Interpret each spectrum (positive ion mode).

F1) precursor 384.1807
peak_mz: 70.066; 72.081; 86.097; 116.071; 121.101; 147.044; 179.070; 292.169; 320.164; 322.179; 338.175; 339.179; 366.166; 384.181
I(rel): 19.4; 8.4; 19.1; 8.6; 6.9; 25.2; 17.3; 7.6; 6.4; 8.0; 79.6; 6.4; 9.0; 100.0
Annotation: Ion C22H26NO5+, likely [M+H]+ of C22H25NO5; structure open. Confidence 0.77. Elutes at 2.1 min.
Peaks:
  m/z 70.066 C4H8N+
  m/z 72.081 C4H10N+
  m/z 86.097 C5H12N+
  m/z 116.071 C5H10NO2+
  m/z 147.044 C9H7O2+
  m/z 179.070 C10H11O3+
  m/z 292.169 C20H22NO+ (loss of C2H4O4)
  m/z 320.164 C21H22NO2+ (loss of CH2O2 + H2O)
  m/z 322.179 C21H24NO2+ (loss of CH2O3)
  m/z 338.175 C21H24NO3+ (loss of CH2O2)
  m/z 384.181 C22H26NO5+ (precursor)

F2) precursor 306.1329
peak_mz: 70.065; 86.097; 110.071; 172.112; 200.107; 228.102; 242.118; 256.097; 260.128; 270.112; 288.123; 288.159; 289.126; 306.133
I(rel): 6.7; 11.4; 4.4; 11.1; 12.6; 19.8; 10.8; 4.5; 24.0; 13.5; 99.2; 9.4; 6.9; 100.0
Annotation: Ion formula C16H20NO5+; adduct and structure open. Confidence 0.99. Elutes at 1.7 min.
Peaks:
  m/z 70.065 C4H8N+
  m/z 86.097 C5H12N+
  m/z 172.112 C12H14N+
  m/z 200.107 C13H14NO+
  m/z 228.102 C14H14NO2+ (loss of C2H6O3)
  m/z 242.118 C15H16NO2+ (loss of CH2O2 + H2O)
  m/z 256.097 C15H14NO3+ (loss of CH6O2)
  m/z 260.128 C15H18NO3+ (loss of CH2O2)
  m/z 270.112 C16H16NO3+ (loss of 2 H2O)
  m/z 288.123 C16H18NO4+ (loss of H2O)
  m/z 306.133 C16H20NO5+ (precursor)

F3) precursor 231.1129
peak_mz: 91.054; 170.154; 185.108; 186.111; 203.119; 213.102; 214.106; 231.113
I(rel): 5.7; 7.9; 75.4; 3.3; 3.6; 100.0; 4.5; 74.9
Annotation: Ion formula C13H15N2O2+; adduct and structure open. Confidence 1.00. Elutes at 2.1 min.
Peaks:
  m/z 91.054 C7H7+
  m/z 185.108 C12H13N2+ (loss of CH2O2)
  m/z 213.102 C13H13N2O+ (loss of H2O)
  m/z 231.113 C13H15N2O2+ (precursor)

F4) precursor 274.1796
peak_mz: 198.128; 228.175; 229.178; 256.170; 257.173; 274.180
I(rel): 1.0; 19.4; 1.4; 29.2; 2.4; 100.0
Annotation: Ion C17H24NO2+, likely [M+H]+ of C17H23NO2; structure open. Confidence 0.78. Elutes at 2.3 min.
Peaks:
  m/z 228.175 C16H22N+ (loss of CH2O2)
  m/z 256.170 C17H22NO+ (loss of H2O)
  m/z 274.180 C17H24NO2+ (precursor)
Possible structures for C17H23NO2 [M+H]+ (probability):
  CCC1C2CCCCn3ccc(c32)C2C(C)C(=O)OC12 0.12
  not listed 0.88

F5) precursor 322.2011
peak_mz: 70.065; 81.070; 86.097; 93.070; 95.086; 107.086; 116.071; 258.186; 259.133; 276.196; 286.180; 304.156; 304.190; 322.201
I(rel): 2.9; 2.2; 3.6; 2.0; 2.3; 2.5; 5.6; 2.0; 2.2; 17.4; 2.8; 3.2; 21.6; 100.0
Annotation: Ion C18H28NO4+, likely [M+H]+ of C18H27NO4; structure open. Confidence 0.82. Elutes at 2.3 min.
Peaks:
  m/z 70.065 C4H8N+
  m/z 81.070 C6H9+
  m/z 86.097 C5H12N+
  m/z 93.070 C7H9+
  m/z 95.086 C7H11+
  m/z 107.086 C8H11+
  m/z 116.071 C5H10NO2+
  m/z 258.186 C17H24NO+ (loss of CH2O2 + H2O)
  m/z 259.133 C16H19O3+ (loss of C2H9NO)
  m/z 276.196 C17H26NO2+ (loss of CH2O2)
  m/z 286.180 C18H24NO2+ (loss of 2 H2O)
  m/z 304.190 C18H26NO3+ (loss of H2O)
  m/z 322.201 C18H28NO4+ (precursor)

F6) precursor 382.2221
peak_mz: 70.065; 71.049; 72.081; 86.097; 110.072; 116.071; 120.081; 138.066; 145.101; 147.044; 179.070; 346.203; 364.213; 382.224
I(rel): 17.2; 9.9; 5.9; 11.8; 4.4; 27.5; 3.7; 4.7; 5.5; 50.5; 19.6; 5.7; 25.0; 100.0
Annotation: Best ion formula, uncertain: C20H32NO6+. Confidence 0.53. Elutes at 2.0 min.
Peaks:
  m/z 70.065 C4H8N+
  m/z 71.049 C4H7O+
  m/z 72.081 C4H10N+
  m/z 86.097 C5H12N+
  m/z 116.071 C5H10NO2+
  m/z 120.081 C8H10N+
  m/z 147.044 C9H7O2+
  m/z 179.070 C10H11O3+
  m/z 346.203 C20H28NO4+ (loss of 2 H2O)
  m/z 364.213 C20H30NO5+ (loss of H2O)
  m/z 382.224 C20H32NO6+ (precursor)

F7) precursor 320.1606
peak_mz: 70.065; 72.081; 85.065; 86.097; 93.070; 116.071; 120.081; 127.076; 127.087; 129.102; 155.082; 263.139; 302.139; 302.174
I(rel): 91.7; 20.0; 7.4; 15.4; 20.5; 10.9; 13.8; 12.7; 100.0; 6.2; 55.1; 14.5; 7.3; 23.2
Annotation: Ion formula C16H22N3O4+; adduct and structure open. Confidence 1.00. Elutes at 1.8 min.
Peaks:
  m/z 70.065 C4H8N+
  m/z 72.081 C4H10N+
  m/z 85.065 C5H9O+
  m/z 86.097 C5H12N+
  m/z 93.070 C7H9+
  m/z 116.071 C5H10NO2+
  m/z 120.081 C8H10N+
  m/z 127.076 C7H11O2+
  m/z 127.087 C6H11N2O+
  m/z 129.102 C6H13N2O+
  m/z 155.082 C7H11N2O2+
  m/z 263.139 C14H19N2O3+ (loss of C2H3NO)

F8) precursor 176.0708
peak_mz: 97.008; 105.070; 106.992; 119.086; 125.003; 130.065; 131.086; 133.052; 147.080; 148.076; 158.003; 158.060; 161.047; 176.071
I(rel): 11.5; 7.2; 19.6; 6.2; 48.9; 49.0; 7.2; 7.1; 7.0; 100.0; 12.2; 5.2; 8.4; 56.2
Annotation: Ion formula C10H10NO2+; adduct and structure open. Confidence 0.98. Elutes at 2.3 min.
Peaks:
  m/z 105.070 C8H9+ (loss of C2HNO2)
  m/z 130.065 C9H8N+ (loss of CH2O2)
  m/z 148.076 C9H10NO+ (loss of CO)
  m/z 158.060 C10H8NO+ (loss of H2O)
  m/z 176.071 C10H10NO2+ (precursor)
Possible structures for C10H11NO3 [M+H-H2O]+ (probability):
  4-Anilino-4-oxobutanoic acid, O=C(O)CCC(=O)Nc1ccccc1 0.30
  not listed 0.70

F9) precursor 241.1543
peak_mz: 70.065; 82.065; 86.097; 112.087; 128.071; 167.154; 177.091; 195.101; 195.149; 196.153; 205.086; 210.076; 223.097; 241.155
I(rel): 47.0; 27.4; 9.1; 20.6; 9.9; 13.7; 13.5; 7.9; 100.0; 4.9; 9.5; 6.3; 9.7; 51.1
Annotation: Ion C12H21N2O3+, likely [M+H]+ of C12H20N2O3; structure open. Class: Carboxylic acids and derivatives. Confidence 0.79. Elutes at 1.8 min.
Peaks:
  m/z 70.065 C4H8N+
  m/z 82.065 C5H8N+
  m/z 86.097 C5H12N+
  m/z 128.071 C6H10NO2+
  m/z 167.154 C10H19N2+ (loss of C2H2O3)
  m/z 177.091 C11H13O2+ (loss of CH8N2O)
  m/z 195.101 C11H15O3+ (loss of CH6N2)
  m/z 195.149 C11H19N2O+ (loss of CH2O2)
  m/z 241.155 C12H21N2O3+ (precursor)
Possible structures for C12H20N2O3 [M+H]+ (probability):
  CCC(C)C(NC(=O)C1=NCCCC1)C(=O)O (in silico) 0.11
  CC(C)CC(NC(=O)C1=NCCCC1)C(=O)O (in silico) 0.03
  not listed 0.86

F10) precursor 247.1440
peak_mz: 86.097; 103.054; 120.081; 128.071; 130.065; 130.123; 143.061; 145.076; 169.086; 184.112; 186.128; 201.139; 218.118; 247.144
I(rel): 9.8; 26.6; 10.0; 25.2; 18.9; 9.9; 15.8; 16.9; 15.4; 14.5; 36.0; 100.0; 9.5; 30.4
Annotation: Ion formula C14H19N2O2+; adduct and structure open. Confidence 0.99. Elutes at 1.9 min.
Peaks:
  m/z 86.097 C5H12N+
  m/z 103.054 C8H7+
  m/z 120.081 C8H10N+
  m/z 128.071 C6H10NO2+
  m/z 130.065 C9H8N+
  m/z 143.061 C9H7N2+
  m/z 145.076 C9H9N2+
  m/z 184.112 C13H14N+ (loss of CH5NO2)
  m/z 186.128 C13H16N+ (loss of CH3NO2)
  m/z 201.139 C13H17N2+ (loss of CH2O2)
  m/z 218.118 C13H16NO2+ (loss of CH3N)
  m/z 247.144 C14H19N2O2+ (precursor)

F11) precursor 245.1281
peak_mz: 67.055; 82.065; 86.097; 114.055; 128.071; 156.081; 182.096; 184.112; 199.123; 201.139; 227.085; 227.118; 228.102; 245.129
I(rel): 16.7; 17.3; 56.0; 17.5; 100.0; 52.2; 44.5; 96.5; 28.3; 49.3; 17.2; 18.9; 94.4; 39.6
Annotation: Ion formula C14H17N2O2+; adduct and structure open. Confidence 0.99. Elutes at 1.8 min.
Peaks:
  m/z 67.055 C5H7+
  m/z 82.065 C5H8N+
  m/z 86.097 C5H12N+
  m/z 114.055 C5H8NO2+
  m/z 128.071 C6H10NO2+
  m/z 156.081 C11H10N+ (loss of C3H7NO2)
  m/z 182.096 C13H12N+ (loss of CH5NO2)
  m/z 184.112 C13H14N+ (loss of CH3NO2)
  m/z 199.123 C13H15N2+ (loss of CH2O2)
  m/z 201.139 C13H17N2+ (loss of CO2)
  m/z 227.118 C14H15N2O+ (loss of H2O)
  m/z 228.102 C14H14NO2+ (loss of NH3)
  m/z 245.129 C14H17N2O2+ (precursor)

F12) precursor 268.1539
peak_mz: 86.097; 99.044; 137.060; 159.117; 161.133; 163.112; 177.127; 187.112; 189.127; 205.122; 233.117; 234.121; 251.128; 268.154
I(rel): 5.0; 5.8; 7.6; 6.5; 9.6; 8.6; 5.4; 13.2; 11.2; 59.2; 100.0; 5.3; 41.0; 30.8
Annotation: Ion formula C14H22NO4+; adduct and structure open. Confidence 1.00. Elutes at 1.8 min.
Peaks:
  m/z 99.044 C5H7O2+
  m/z 137.060 C8H9O2+
  m/z 161.133 C12H17+
  m/z 163.112 C11H15O+
  m/z 177.127 C12H17O+ (loss of C2H5NO3)
  m/z 187.112 C13H15O+ (loss of CH7NO3)
  m/z 189.127 C13H17O+ (loss of CH5NO3)
  m/z 205.122 C13H17O2+ (loss of CH5NO2)
  m/z 233.117 C14H17O3+ (loss of H2O + NH3)
  m/z 251.128 C14H19O4+ (loss of NH3)
  m/z 268.154 C14H22NO4+ (precursor)

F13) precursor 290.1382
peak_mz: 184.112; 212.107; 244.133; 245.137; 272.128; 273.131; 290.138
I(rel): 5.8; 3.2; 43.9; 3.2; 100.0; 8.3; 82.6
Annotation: Ion C16H20NO4+, likely [M+H]+ of C16H19NO4; structure open. Confidence 0.89. Elutes at 2.1 min.
Peaks:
  m/z 184.112 C13H14N+
  m/z 244.133 C15H18NO2+ (loss of CH2O2)
  m/z 272.128 C16H18NO3+ (loss of H2O)
  m/z 290.138 C16H20NO4+ (precursor)

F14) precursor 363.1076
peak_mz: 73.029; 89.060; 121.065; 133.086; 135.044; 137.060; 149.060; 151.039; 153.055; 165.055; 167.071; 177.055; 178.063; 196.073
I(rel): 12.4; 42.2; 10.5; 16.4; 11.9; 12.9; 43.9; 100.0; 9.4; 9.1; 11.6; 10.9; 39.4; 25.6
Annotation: Ion C18H19O8+, likely [M+H]+ of C18H18O8; structure open. Confidence 0.84. Elutes at 2.3 min.
Peaks:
  m/z 73.029 C3H5O2+
  m/z 89.060 C4H9O2+
  m/z 121.065 C8H9O+
  m/z 135.044 C8H7O2+
  m/z 137.060 C8H9O2+
  m/z 149.060 C9H9O2+
  m/z 151.039 C8H7O3+
  m/z 153.055 C8H9O3+
  m/z 165.055 C9H9O3+
  m/z 167.071 C9H11O3+
  m/z 177.055 C10H9O3+
  m/z 178.063 C10H10O3+•
  m/z 196.073 C10H12O4+•
Possible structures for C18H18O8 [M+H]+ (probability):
  COc1cc(C(=O)C(CO)Oc2ccc(C(=O)O)cc2OC)ccc1O (in silico) 0.18
  not listed 0.82

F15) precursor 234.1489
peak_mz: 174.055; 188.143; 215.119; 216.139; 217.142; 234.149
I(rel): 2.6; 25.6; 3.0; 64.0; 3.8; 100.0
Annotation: Ion formula C14H20NO2+; adduct and structure open. Confidence 1.00. Elutes at 2.0 min.
Peaks:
  m/z 188.143 C13H18N+ (loss of CH2O2)
  m/z 216.139 C14H18NO+ (loss of H2O)
  m/z 234.149 C14H20NO2+ (precursor)

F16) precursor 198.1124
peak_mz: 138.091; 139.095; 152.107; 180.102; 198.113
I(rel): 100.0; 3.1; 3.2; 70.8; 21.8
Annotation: Ion C10H16NO3+, likely [M+H]+ of C10H15NO3; structure open. Confidence 0.93. Elutes at 1.8 min.
Peaks:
  m/z 138.091 C8H12NO+ (loss of C2H4O2)
  m/z 180.102 C10H14NO2+ (loss of H2O)
  m/z 198.113 C10H16NO3+ (precursor)

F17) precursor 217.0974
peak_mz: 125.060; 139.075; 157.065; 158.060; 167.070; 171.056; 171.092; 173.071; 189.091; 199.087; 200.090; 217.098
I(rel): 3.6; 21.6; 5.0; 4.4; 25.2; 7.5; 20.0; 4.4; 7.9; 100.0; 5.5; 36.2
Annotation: Best ion formula, uncertain: C12H13N2O2+. Confidence 0.68. Elutes at 2.0 min.
Peaks:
  m/z 139.075 C8H11O2+ (loss of C4H2N2)
  m/z 157.065 C11H9O+ (loss of CH4N2O)
  m/z 158.060 C10H8NO+ (loss of C2H5NO)
  m/z 171.056 C10H7N2O+ (loss of C2H6O)
  m/z 171.092 C11H11N2+ (loss of CH2O2)
  m/z 173.071 C10H9N2O+ (loss of C2H4O)
  m/z 199.087 C12H11N2O+ (loss of H2O)
  m/z 217.098 C12H13N2O2+ (precursor)

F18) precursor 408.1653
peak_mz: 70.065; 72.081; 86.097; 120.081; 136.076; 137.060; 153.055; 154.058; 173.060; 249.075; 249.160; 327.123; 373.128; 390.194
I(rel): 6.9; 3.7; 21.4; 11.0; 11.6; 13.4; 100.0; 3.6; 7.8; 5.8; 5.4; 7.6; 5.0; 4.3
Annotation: Ion formula C20H26NO8+; adduct and structure open. Confidence 1.00. Elutes at 2.2 min.
Peaks:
  m/z 137.060 C8H9O2+
  m/z 153.055 C8H9O3+
  m/z 173.060 C11H9O2+
  m/z 249.075 C13H13O5+
  m/z 327.123 C19H19O5+ (loss of CH7NO3)
  m/z 373.128 C20H21O7+ (loss of H2O + NH3)

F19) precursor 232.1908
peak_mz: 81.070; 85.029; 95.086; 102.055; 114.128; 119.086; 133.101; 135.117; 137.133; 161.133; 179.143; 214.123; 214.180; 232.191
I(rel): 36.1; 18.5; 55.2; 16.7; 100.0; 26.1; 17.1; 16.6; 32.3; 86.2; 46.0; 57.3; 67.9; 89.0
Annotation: Ion formula C12H26NO3+; adduct and structure open. Confidence 0.97. Elutes at 2.2 min.
Peaks:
  m/z 81.070 C6H9+
  m/z 85.029 C4H5O2+
  m/z 95.086 C7H11+
  m/z 102.055 C4H8NO2+
  m/z 114.128 C7H16N+
  m/z 119.086 C9H11+
  m/z 137.133 C10H17+ (loss of C2H9NO3)
  m/z 161.133 C12H17+ (loss of H9NO3)
  m/z 179.143 C12H19O+ (loss of 2 H2O + NH3)
  m/z 214.180 C12H24NO2+ (loss of H2O)
  m/z 232.191 C12H26NO3+ (precursor)

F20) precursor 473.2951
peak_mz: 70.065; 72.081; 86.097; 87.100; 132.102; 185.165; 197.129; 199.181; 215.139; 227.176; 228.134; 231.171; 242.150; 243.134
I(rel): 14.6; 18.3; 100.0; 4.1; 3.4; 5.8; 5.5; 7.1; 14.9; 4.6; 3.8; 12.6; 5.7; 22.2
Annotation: Ion formula C22H41N4O7+; adduct and structure open. Confidence 0.99. Elutes at 2.1 min.
Peaks:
  m/z 70.065 C4H8N+
  m/z 72.081 C4H10N+
  m/z 86.097 C5H12N+
  m/z 185.165 C10H21N2O+
  m/z 197.129 C10H17N2O2+
  m/z 199.181 C11H23N2O+
  m/z 215.139 C10H19N2O3+
  m/z 227.176 C12H23N2O2+
  m/z 231.171 C11H23N2O3+
  m/z 242.150 C11H20N3O3+
  m/z 243.134 C11H19N2O4+

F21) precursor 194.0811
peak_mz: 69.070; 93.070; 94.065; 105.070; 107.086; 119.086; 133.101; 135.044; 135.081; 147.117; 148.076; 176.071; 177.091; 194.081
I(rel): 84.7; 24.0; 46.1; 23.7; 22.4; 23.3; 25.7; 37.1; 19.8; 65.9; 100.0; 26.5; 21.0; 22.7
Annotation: Ion formula C10H12NO3+; adduct and structure open. Confidence 0.99. Elutes at 2.3 min.
Peaks:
  m/z 69.070 C5H9+
  m/z 93.070 C7H9+
  m/z 94.065 C6H8N+
  m/z 105.070 C8H9+ (loss of C2H3NO3)
  m/z 107.086 C8H11+ (loss of C2HNO3)
  m/z 119.086 C9H11+ (loss of CHNO3)
  m/z 135.044 C8H7O2+ (loss of C2H5NO)
  m/z 135.081 C9H11O+ (loss of CHNO2)
  m/z 148.076 C9H10NO+ (loss of CH2O2)
  m/z 176.071 C10H10NO2+ (loss of H2O)
  m/z 194.081 C10H12NO3+ (precursor)

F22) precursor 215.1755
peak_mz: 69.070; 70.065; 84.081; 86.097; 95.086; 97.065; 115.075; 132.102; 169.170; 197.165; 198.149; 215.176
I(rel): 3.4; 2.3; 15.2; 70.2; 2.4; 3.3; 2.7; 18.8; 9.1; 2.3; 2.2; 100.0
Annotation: Ion C11H23N2O2+, likely [M+H]+ of C11H22N2O2; structure open. Confidence 0.98. Elutes at 2.0 min.
Peaks:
  m/z 69.070 C5H9+
  m/z 84.081 C5H10N+
  m/z 86.097 C5H12N+
  m/z 97.065 C6H9O+
  m/z 132.102 C6H14NO2+ (loss of C5H9N)
  m/z 169.170 C10H21N2+ (loss of CH2O2)
  m/z 215.176 C11H23N2O2+ (precursor)

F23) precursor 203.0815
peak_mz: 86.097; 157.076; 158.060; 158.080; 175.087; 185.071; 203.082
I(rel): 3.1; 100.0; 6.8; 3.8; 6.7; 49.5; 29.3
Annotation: Ion C11H11N2O2+, likely [M+H]+ of C11H10N2O2; structure open. Confidence 0.89. Elutes at 1.9 min.
Peaks:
  m/z 157.076 C10H9N2+ (loss of CH2O2)
  m/z 158.060 C10H8NO+ (loss of CH3NO)
  m/z 175.087 C10H11N2O+ (loss of CO)
  m/z 185.071 C11H9N2O+ (loss of H2O)
  m/z 203.082 C11H11N2O2+ (precursor)

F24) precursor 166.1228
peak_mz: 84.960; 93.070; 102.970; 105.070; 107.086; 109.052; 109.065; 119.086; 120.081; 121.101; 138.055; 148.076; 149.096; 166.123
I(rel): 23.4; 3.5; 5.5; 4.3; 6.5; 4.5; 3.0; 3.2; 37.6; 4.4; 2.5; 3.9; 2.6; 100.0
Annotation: Ion formula C10H16NO+; adduct and structure open. Confidence 0.98. Elutes at 2.0 min.
Peaks:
  m/z 93.070 C7H9+ (loss of C3H7NO)
  m/z 105.070 C8H9+ (loss of C2H7NO)
  m/z 107.086 C8H11+ (loss of C2H5NO)
  m/z 109.052 C6H7NO+•
  m/z 109.065 C7H9O+ (loss of C3H7N)
  m/z 119.086 C9H11+ (loss of CH5NO)
  m/z 120.081 C8H10N+ (loss of C2H6O)
  m/z 149.096 C10H13O+ (loss of NH3)
  m/z 166.123 C10H16NO+ (precursor)

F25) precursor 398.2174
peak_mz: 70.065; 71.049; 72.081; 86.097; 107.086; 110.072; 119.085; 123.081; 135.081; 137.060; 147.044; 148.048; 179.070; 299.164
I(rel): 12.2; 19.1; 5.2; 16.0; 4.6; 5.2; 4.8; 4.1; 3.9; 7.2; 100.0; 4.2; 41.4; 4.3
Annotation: Best ion formula, uncertain: C20H32NO7+. Confidence 0.79. Elutes at 2.2 min.
Peaks:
  m/z 71.049 C4H7O+
  m/z 107.086 C8H11+
  m/z 119.085 C9H11+
  m/z 123.081 C8H11O+
  m/z 137.060 C8H9O2+
  m/z 147.044 C9H7O2+
  m/z 179.070 C10H11O3+
  m/z 299.164 C19H23O3+ (loss of CH9NO4)

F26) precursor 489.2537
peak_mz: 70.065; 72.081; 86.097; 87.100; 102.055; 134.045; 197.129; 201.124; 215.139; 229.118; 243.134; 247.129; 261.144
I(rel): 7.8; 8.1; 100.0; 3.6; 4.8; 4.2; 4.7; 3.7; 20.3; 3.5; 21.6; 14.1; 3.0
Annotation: Ion formula C21H37N4O9+; adduct and structure open. Class: Polypeptides. Confidence 0.91. Elutes at 1.8 min.
Peaks:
  m/z 70.065 C4H8N+
  m/z 72.081 C4H10N+
  m/z 86.097 C5H12N+
  m/z 102.055 C4H8NO2+
  m/z 134.045 C4H8NO4+
  m/z 197.129 C10H17N2O2+
  m/z 215.139 C10H19N2O3+
  m/z 243.134 C11H19N2O4+
  m/z 247.129 C10H19N2O5+

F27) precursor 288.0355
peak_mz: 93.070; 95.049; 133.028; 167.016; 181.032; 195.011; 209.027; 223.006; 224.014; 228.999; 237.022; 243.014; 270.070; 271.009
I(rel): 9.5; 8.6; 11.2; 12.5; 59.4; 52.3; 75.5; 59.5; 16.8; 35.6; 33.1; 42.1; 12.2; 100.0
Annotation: Ion C11H14NO4S2+, likely [M+NH4]+ of C11H10O4S2; structure open. Confidence 0.97. Elutes at 2.0 min.
Peaks:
  m/z 93.070 C7H9+
  m/z 95.049 C6H7O+
  m/z 133.028 C8H5O2+
  m/z 167.016 C8H7O2S+
  m/z 181.032 C9H9O2S+
  m/z 195.011 C9H7O3S+ (loss of C2H7NOS)
  m/z 209.027 C10H9O3S+ (loss of CH5NOS)
  m/z 223.006 C10H7O4S+ (loss of CH7NS)
  m/z 224.014 C10H8O4S+•
  m/z 228.999 C9H9O3S2+ (loss of C2H5NO)
  m/z 237.022 C11H9O4S+ (loss of H5NS)
  m/z 243.014 C10H11O3S2+ (loss of CH3NO)
  m/z 271.009 C11H11O4S2+ (loss of NH3)

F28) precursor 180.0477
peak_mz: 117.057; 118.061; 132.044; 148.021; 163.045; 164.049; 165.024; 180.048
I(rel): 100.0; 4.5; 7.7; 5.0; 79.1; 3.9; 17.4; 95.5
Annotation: Ion formula C9H10NOS+; adduct and structure open. Class: Indoles and derivatives. Confidence 1.00. Elutes at 1.9 min.
Peaks:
  m/z 117.057 C8H7N+•
  m/z 132.044 C8H6NO+ (loss of CH4S)
  m/z 148.021 C8H6NS+ (loss of CH4O)
  m/z 163.045 C9H9NS+•
  m/z 165.024 C8H7NOS+•
  m/z 180.048 C9H10NOS+ (precursor)

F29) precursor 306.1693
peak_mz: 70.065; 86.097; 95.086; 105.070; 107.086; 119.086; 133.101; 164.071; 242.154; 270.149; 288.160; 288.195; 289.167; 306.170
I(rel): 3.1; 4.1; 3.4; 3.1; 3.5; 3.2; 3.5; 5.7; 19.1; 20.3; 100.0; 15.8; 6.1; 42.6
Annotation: Ion C17H24NO4+, likely [M+H]+ of C17H23NO4; structure open. Confidence 0.70. Elutes at 2.2 min.
Peaks:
  m/z 86.097 C5H12N+
  m/z 164.071 C9H10NO2+
  m/z 242.154 C16H20NO+ (loss of CH2O2 + H2O)
  m/z 270.149 C17H20NO2+ (loss of 2 H2O)
  m/z 288.160 C17H22NO3+ (loss of H2O)
  m/z 306.170 C17H24NO4+ (precursor)
Possible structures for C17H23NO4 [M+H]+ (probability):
  Iqalisetin A, CC1NC(=O)C(=C(O)C2C(C)C=CC3CC(O)CCC32)C1=O 0.09
  CCC1C2OC(=O)C(C)C2C2=CC(=O)N3CCCCC1C23O 0.05
  CC1=CC2CC3(O)C(=CC(=O)N3CC(=O)O)C(C)(C)C2CC1 0.04
  not listed 0.82

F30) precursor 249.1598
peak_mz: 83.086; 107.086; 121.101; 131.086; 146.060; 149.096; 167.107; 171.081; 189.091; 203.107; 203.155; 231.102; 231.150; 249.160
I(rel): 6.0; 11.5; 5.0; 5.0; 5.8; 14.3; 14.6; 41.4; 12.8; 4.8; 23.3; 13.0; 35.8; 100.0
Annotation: Best ion formula, uncertain: C14H21N2O2+. Confidence 0.84. Elutes at 2.0 min.
Peaks:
  m/z 83.086 C6H11+
  m/z 107.086 C8H11+
  m/z 131.086 C10H11+
  m/z 146.060 C9H8NO+
  m/z 149.096 C10H13O+
  m/z 167.107 C10H15O2+ (loss of C4H6N2)
  m/z 171.081 C12H11O+ (loss of C2H10N2O)
  m/z 189.091 C12H13O2+ (loss of C2H8N2)
  m/z 203.107 C13H15O2+ (loss of CH6N2)
  m/z 203.155 C13H19N2+ (loss of CH2O2)
  m/z 231.150 C14H19N2O+ (loss of H2O)
  m/z 249.160 C14H21N2O2+ (precursor)
Possible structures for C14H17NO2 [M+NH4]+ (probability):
  Indeloxazine, C1=Cc2cccc(OCC3CNCCO3)c2C1 0.26
  not listed 0.74

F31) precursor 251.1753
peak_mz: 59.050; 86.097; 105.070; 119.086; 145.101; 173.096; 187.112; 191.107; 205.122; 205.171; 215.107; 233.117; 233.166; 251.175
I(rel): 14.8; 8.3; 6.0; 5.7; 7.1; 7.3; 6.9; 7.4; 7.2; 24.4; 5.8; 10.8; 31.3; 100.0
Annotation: Best ion formula, uncertain: C14H23N2O2+. Confidence 0.51. Elutes at 2.1 min.
Peaks:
  m/z 59.050 C3H7O+
  m/z 86.097 C5H12N+
  m/z 105.070 C8H9+
  m/z 119.086 C9H11+
  m/z 173.096 C12H13O+ (loss of C2H10N2O)
  m/z 187.112 C13H15O+ (loss of CH8N2O)
  m/z 191.107 C12H15O2+ (loss of C2H8N2)
  m/z 205.122 C13H17O2+ (loss of CH6N2)
  m/z 205.171 C13H21N2+ (loss of CH2O2)
  m/z 233.166 C14H21N2O+ (loss of H2O)
  m/z 251.175 C14H23N2O2+ (precursor)

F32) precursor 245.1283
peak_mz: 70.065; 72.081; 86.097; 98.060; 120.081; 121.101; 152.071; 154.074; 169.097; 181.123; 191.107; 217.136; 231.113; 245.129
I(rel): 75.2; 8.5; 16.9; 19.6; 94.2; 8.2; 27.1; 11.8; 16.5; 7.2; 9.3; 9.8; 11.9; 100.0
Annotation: Ion formula C14H17N2O2+; adduct and structure open. Confidence 1.00. Elutes at 2.1 min.
Peaks:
  m/z 70.065 C4H8N+
  m/z 72.081 C4H10N+
  m/z 86.097 C5H12N+
  m/z 98.060 C5H8NO+
  m/z 120.081 C8H10N+
  m/z 152.071 C8H10NO2+ (loss of C6H7N)
  m/z 154.074 C7H10N2O2+•
  m/z 169.097 C8H13N2O2+ (loss of C6H4)
  m/z 191.107 C12H15O2+ (loss of C2H2N2)
  m/z 231.113 C13H15N2O2+ (loss of CH2)
  m/z 245.129 C14H17N2O2+ (precursor)

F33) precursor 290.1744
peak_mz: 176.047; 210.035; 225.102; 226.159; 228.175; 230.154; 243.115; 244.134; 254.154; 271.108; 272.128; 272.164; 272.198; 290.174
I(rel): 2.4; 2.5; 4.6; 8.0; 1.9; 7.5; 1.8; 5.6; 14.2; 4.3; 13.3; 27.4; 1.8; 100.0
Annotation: Ion formula C17H24NO3+; adduct and structure open. Confidence 0.96. Elutes at 2.1 min.
Peaks:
  m/z 226.159 C16H20N+ (loss of CH2O2 + H2O)
  m/z 228.175 C16H22N+ (loss of CH2O3)
  m/z 230.154 C15H20NO+ (loss of C2H4O2)
  m/z 244.134 C15H18NO2+ (loss of C2H6O)
  m/z 254.154 C17H20NO+ (loss of 2 H2O)
  m/z 272.164 C17H22NO2+ (loss of H2O)
  m/z 290.174 C17H24NO3+ (precursor)

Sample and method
Source given for the study: environmental samples
Acquired on: Q Exactive
Preparation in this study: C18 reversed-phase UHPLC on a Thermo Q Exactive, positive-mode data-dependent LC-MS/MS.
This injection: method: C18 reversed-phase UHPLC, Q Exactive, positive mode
Title: EMP 500 Metabolomics
Tags: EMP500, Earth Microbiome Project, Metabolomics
